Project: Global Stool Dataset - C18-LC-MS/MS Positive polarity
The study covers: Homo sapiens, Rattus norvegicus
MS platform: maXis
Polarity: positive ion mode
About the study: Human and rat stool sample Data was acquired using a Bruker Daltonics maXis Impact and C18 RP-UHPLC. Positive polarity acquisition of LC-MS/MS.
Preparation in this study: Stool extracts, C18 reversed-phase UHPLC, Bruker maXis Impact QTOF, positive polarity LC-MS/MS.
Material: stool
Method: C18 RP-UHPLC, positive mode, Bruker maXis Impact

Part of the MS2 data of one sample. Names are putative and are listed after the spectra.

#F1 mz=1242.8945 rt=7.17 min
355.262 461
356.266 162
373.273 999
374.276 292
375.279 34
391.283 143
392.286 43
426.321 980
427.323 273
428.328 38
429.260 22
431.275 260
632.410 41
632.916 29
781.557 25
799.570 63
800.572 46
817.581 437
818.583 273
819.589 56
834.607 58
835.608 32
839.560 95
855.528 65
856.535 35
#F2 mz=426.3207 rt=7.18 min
105.068 22
107.086 31 C8H11+
119.086 31 C9H11+
131.083 25
133.100 35 C10H13+
135.117 27 C10H15+
145.101 43 C11H13+
147.116 65 C11H15+
159.115 66 C12H15+
161.132 27 C12H17+
171.115 21 C13H15+
185.132 35 C14H17+
199.147 64 C15H19+
209.130 28
213.162 119 C16H21+
215.178 29 C16H23+
225.164 22
227.142 33 C16H19O+
227.179 50 C17H23+
241.194 31
245.153 88
247.169 33
254.202 65
255.210 21
261.184 37
273.185 36
319.240 30
337.253 55 C24H33O+ loss of H11NO4
355.263 999 C24H35O2+ loss of H9NO3
356.266 206
357.268 26
373.271 60
393.210 47
394.214 24
411.220 143
412.220 24
#F3 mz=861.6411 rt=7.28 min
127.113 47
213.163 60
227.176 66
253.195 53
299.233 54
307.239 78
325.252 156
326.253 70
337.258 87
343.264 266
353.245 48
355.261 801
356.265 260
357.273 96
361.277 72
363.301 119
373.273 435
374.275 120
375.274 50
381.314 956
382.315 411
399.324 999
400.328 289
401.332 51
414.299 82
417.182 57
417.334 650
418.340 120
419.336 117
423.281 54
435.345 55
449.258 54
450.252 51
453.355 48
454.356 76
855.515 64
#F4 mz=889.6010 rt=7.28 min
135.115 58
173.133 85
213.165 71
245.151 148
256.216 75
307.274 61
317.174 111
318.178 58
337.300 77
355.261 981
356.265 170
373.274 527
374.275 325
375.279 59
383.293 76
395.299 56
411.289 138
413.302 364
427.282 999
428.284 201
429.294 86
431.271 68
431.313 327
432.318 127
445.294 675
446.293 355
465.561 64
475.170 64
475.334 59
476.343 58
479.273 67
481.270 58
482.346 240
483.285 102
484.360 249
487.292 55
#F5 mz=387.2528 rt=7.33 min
105.070 122 C8H9+
119.084 100 C9H11+
123.080 98 C8H11O+
131.086 97 C10H11+
143.085 146 C11H11+
145.100 174 C11H13+
147.116 97 C11H15+
155.084 339
157.101 257 C12H13+
159.116 140 C12H15+
161.096 126 C11H13O+
169.100 256 C13H13+
171.117 237 C13H15+
173.095 523 C12H13O+
174.098 142
181.099 94
183.116 405 C14H15+
185.131 123 C14H17+
195.115 197
197.132 341 C15H17+
209.132 144 C16H17+
210.139 471
211.147 240 C16H19+
223.149 112
268.180 98
275.178 114
293.190 138 C21H25O+ loss of C3H10O3
311.200 609 C21H27O2+ loss of C3H8O2
312.203 164
325.216 109
333.220 169 C24H29O+ loss of 3 H2O
351.231 324 C24H31O2+ loss of 2 H2O
352.237 104
369.241 999 C24H33O3+ loss of H2O
370.243 151
387.253 112 C24H35O4+ (precursor)

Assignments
F1 (1242.8945): Unknown.
F2 (426.3207): Tentative: cholic acid (C24H40O5, [M+NH4]+), CC(CCC(=O)O)C1CCC2C3C(O)CC4CC(O)CCC4(C)C3CC(O)C12C, or a close isomer. Possibly an in-source product of F1.
F3 (861.6411): Unassigned.
F4 (889.6010): No confident match or formula.
F5 (387.2528): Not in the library, but it fragments like a known compound (CC(CCC(=O)O)C1CCC2C3CC(=O)C4CC(=O)CCC4(C)C3CCC12C) offset by -2.0157 = -H2. Likely C24H34O4, observed as [M+H]+. The scaffold is a hypothesis.
